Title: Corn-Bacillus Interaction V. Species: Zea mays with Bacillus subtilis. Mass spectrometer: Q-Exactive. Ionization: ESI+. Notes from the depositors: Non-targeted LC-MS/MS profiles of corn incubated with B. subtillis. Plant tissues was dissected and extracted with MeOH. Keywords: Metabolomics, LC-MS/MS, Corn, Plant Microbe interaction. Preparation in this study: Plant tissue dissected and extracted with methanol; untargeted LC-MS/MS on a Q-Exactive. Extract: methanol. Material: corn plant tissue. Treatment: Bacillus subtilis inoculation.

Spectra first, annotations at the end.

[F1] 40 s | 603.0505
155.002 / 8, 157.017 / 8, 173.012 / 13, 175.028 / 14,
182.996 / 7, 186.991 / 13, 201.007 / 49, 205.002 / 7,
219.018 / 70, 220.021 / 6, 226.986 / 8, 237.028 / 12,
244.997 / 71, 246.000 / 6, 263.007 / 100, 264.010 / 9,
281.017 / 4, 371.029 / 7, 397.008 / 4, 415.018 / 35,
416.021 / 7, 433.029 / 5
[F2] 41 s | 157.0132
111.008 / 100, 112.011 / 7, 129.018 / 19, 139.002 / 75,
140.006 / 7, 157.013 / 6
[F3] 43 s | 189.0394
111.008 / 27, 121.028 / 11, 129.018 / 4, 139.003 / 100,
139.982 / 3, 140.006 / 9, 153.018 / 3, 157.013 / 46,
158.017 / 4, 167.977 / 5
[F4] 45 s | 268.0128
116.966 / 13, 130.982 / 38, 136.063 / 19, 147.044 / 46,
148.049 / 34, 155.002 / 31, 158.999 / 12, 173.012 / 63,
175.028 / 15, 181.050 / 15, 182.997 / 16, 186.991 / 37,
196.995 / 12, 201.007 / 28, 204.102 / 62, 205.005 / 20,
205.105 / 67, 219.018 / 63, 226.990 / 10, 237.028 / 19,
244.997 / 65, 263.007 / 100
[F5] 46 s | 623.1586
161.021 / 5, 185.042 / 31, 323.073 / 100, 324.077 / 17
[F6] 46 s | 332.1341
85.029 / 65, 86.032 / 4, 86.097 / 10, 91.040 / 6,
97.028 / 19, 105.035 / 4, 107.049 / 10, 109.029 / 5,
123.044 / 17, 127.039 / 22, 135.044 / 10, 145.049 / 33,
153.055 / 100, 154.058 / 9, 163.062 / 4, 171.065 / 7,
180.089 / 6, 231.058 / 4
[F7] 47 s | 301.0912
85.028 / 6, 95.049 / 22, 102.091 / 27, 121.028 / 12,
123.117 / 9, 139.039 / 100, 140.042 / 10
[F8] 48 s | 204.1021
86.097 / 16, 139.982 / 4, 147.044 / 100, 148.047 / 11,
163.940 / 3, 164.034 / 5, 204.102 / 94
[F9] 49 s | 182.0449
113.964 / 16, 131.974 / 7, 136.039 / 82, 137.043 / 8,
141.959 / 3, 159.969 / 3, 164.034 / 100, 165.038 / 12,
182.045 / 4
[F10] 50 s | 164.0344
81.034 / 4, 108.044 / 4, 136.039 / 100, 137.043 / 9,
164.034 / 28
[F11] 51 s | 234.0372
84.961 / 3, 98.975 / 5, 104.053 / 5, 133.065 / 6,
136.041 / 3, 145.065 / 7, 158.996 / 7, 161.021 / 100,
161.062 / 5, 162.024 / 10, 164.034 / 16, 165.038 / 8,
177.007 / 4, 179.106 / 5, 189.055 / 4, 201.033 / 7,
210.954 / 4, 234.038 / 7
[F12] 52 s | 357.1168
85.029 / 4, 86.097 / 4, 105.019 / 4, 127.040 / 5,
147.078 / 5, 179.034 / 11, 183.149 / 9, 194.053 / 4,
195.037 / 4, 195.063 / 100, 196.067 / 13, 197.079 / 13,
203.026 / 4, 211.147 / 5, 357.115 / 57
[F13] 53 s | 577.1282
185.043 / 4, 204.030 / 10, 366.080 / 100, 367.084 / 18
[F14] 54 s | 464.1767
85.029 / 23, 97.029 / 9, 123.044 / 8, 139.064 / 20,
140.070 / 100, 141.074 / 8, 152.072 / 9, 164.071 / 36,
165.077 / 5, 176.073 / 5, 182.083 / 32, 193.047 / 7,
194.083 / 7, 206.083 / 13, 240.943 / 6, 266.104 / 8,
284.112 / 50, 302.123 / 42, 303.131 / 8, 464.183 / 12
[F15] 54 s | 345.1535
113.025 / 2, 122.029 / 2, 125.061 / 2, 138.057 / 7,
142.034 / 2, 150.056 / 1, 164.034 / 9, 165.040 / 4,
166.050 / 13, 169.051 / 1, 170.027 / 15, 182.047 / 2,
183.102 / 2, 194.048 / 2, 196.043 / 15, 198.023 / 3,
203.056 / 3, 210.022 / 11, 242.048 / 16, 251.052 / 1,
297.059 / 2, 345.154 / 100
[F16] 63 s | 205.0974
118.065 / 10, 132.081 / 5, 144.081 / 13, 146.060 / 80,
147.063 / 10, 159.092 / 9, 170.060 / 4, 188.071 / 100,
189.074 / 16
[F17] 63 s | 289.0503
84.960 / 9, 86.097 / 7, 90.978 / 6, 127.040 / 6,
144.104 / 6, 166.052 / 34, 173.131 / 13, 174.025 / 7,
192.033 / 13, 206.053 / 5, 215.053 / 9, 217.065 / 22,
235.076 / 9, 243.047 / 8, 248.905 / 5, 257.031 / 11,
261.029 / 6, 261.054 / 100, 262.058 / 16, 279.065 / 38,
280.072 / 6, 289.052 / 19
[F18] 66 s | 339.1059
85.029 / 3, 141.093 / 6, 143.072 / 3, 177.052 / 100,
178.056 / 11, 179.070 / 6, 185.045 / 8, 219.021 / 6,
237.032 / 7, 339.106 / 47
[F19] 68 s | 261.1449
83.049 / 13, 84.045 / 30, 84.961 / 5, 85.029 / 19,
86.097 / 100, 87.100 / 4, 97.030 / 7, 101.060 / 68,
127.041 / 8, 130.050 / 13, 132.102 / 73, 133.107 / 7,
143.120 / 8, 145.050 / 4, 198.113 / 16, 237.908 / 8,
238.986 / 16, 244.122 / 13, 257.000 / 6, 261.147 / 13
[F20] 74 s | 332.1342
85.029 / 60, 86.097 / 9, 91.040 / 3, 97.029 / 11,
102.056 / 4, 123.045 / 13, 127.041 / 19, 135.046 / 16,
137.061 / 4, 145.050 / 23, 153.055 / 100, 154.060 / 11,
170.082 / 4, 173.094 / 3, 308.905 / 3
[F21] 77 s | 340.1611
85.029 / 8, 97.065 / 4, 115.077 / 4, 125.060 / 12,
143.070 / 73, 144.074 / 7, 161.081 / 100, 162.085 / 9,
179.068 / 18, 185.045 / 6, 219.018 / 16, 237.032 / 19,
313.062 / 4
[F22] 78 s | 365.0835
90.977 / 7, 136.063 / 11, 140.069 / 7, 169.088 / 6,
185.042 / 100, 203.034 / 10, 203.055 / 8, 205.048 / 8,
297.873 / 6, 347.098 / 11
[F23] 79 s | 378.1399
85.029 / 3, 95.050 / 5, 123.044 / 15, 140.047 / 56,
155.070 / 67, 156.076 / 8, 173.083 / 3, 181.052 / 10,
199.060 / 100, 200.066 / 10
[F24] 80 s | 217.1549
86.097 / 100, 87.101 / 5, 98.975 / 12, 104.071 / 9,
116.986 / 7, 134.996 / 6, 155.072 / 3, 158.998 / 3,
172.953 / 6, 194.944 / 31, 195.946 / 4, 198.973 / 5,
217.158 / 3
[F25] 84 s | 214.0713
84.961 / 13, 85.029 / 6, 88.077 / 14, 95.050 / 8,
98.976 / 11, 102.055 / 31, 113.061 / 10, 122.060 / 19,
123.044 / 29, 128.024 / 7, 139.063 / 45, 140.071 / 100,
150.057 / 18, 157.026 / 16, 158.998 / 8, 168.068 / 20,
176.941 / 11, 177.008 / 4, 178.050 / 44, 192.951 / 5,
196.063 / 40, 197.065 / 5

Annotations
F1 (603.0505): Unassigned.
F2 (157.0132): Composition C6H5O5+; not identified further.
Assigned peaks: 157.013: precursor; 129.018: C5H5O4+ (loss of CO); 111.008: C5H3O3+ (loss of CH2O2)
F3 (189.0394): Likely formula C7H8O6 ([M+H]+, ion C7H9O6+).
Candidates for C7H8O6 [M+H]+, with the chance of each: 2-(methoxycarbonylmethyl)but-2-enedioic acid, COC(=O)CC(=CC(=O)O)C(=O)O (0.21); 3-(methoxycarbonyl)pent-2-enedioic acid, COC(=O)C(=CC(=O)O)CC(=O)O (0.10); other (0.69)
Assigned peaks: 157.013: C6H5O5+ (loss of CH4O); 129.018: C5H5O4+ (loss of C2H4O2); 111.008: C5H3O3+ (loss of C2H6O3)
F4 (268.0128): No annotation.
F5 (623.1586): Composition C26H32NaO16+; not identified further. Likely class: Organooxygen compounds.
Assigned peaks: 323.073: C13H16NaO8+; 185.042: C6H10NaO5+; 161.021: C7H6NaO3+
F6 (332.1341): Likely formula C14H18O8 ([M+NH4]+, ion C14H22NO8+).
Assigned peaks: 171.065: C8H11O4+; 153.055: C8H9O3+; 145.049: C6H9O4+; 135.044: C8H7O2+; 127.039: C6H7O3+; 123.044: C7H7O2+; 107.049: C7H7O+; 97.028: C5H5O2+; 91.040: C3H7O3+; 85.029: C4H5O2+
F7 (301.0912): Likely formula C13H16O8 ([M+H]+, ion C13H17O8+).
Candidates for C13H16O8 [M+H]+, with the chance of each: Benzoic acid + 1O, O-Hex, O=C(O)c1ccc(OC2OC(CO)C(O)C(O)C2O)cc1 (0.10); 1-(4-Hydroxybenzoyl)glucose, O=C(OC1OC(CO)C(O)C(O)C1O)c1ccc(O)cc1 (0.09); other (0.81)
Assigned peaks: 139.039: C7H7O3+; 123.117: C9H15+; 121.028: C7H5O2+; 95.049: C6H7O+; 85.028: C4H5O2+
F8 (204.1021): Composition C12H14NO2+; not identified further.
Assigned peaks: 204.102: precursor; 147.044: C9H7O2+ (loss of C3H7N)
F9 (182.0449): Composition C8H8NO4+; not identified further.
Assigned peaks: 182.045: precursor; 164.034: C8H6NO3+ (loss of H2O); 136.039: C7H6NO2+ (loss of CH2O2)
F10 (164.0344): Composition C8H6NO3+; not identified further.
Candidates for C8H5NO3 [M+H]+, with the chance of each: 6-hydroxy-1,3-benzoxazole-2-carbaldehyde, O=Cc1nc2ccc(O)cc2o1 (0.24); 5-hydroxy-1,3-benzoxazole-2-carbaldehyde, O=Cc1nc2cc(O)ccc2o1 (0.12); other (0.64)
Assigned peaks: 164.034: precursor; 136.039: C7H6NO2+ (loss of CO)
F11 (234.0372): Likely formula C9H9NO5 ([M+Na]+, ion C9H9NNaO5+). Another ion of the same compound would help confirm this.
Assigned peaks: 234.038: precursor; 164.034: C8H6NO3+ (loss of CH3NaO2); 161.021: C7H6NaO3+ (loss of C2H3NO2)
F12 (357.1168): Likely formula C14H22O9 ([M+Na]+, ion C14H22NaO9+).
Assigned peaks: 357.115: precursor; 197.079: C8H14NaO4+; 195.063: C8H12NaO4+; 179.034: C9H7O4+; 147.078: C8H12NaO+; 85.029: C4H5O2+
F13 (577.1282): No annotation.
F14 (464.1767): Likely formula C19H29NO12 ([M+H]+, ion C19H30NO12+).
Assigned peaks: 302.123: C13H20NO7+; 284.112: C13H18NO6+; 164.071: C9H10NO2+; 140.070: C7H10NO2+; 123.044: C7H7O2+; 97.029: C5H5O2+; 85.029: C4H5O2+
F15 (345.1535): No annotation.
F16 (205.0974): Neutral formula C11H12N2O2 ([M+H]+); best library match Tryptophan, SMILES c1(CC(N)C(=O)O)c[nH]c2ccccc12. The spectrum does not separate it from O=C(O)CNCc1c[nH]c2ccccc12.
Assigned peaks: 188.071: C11H10NO2+ (loss of NH3); 170.060: C11H8NO+ (loss of H2O + NH3); 159.092: C10H11N2+ (loss of CH2O2); 146.060: C9H8NO+ (loss of C2H5NO); 144.081: C10H10N+ (loss of CH3NO2); 132.081: C9H10N+ (loss of C2H3NO2); 118.065: C8H8N+ (loss of C3H5NO2)
F17 (289.0503): Unassigned.
F18 (339.1059): Likely formula C14H20O8 ([M+Na]+, ion C14H20NaO8+).
Candidates for C14H20O8 [M+Na]+, with the chance of each: CC(C)=C1OC(C)=C(OC2OC(CO)C(O)C(O)C2O)C1=O (0.10); other (0.90)
Assigned peaks: 339.106: precursor; 185.045: C8H9O5+; 179.070: C10H11O3+; 177.052: C8H10NaO3+
F19 (261.1449): Formula C11H20N2O5, ion [M+H]+. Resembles gamma-Glutamylleucine (CC(C)CC(N=C(O)CCC(N)C(=O)O)C(=O)O) but not peak for peak; possibly an isomer.
Assigned peaks: 261.147: precursor; 198.113: C10H16NO3+ (loss of CH5NO2); 132.102: C6H14NO2+; 130.050: C5H8NO3+; 86.097: C5H12N+; 84.045: C4H6NO+
F20 (332.1342): Composition C14H22NO8+; not identified further.
Assigned peaks: 153.055: C8H9O3+; 145.050: C6H9O4+; 97.029: C5H5O2+; 85.029: C4H5O2+
F21 (340.1611): Likely formula C13H22O9 ([M+NH4]+, ion C13H26NO9+).
Assigned peaks: 185.045: C8H9O5+; 161.081: C7H13O4+; 143.070: C7H11O3+; 125.060: C7H9O2+; 97.065: C6H9O+; 85.029: C4H5O2+
F22 (365.0835): Not annotated.
F23 (378.1399): [M+NH4]+ of C15H20O10: Glucosyringic acid, COc1cc(C(=O)O)cc(OC)c1OC1OC(CO)C(O)C(O)C1O, or an isomer much like it.
Candidates for C15H20O10 [M+NH4]+, with the chance of each: Glucosyringic acid, COc1cc(C(=O)O)cc(OC)c1OC1OC(CO)C(O)C(O)C1O (0.40); Benzoic acid + 1O, 2MeO, O-Hex, COc1cc(C(=O)OC2OC(CO)C(O)C(O)C2O)cc(OC)c1O (0.12); other (0.48)
Assigned peaks: 199.060: C9H11O5+; 181.052: C12H7NO+•; 155.070: C8H11O3+; 140.047: C7H8O3+•; 123.044: C7H7O2+; 95.050: C6H7O+
F24 (217.1549): Likely formula C10H20N2O3 ([M+H]+, ion C10H21N2O3+). Likely class: Carboxylic acids and derivatives.
Assigned peaks: 104.071: C4H10NO2+; 86.097: C5H12N+
F25 (214.0713): Likely formula C9H11NO5 ([M+H]+, ion C9H12NO5+).
Assigned peaks: 178.050: C9H8NO3+ (loss of 2 H2O); 140.071: C7H10NO2+ (loss of C2H2O3); 139.063: C7H9NO2+•; 123.044: C7H7O2+ (loss of C2H5NO3); 122.060: C7H8NO+ (loss of C2H4O4); 102.055: C4H8NO2+; 95.050: C6H7O+; 85.029: C4H5O2+
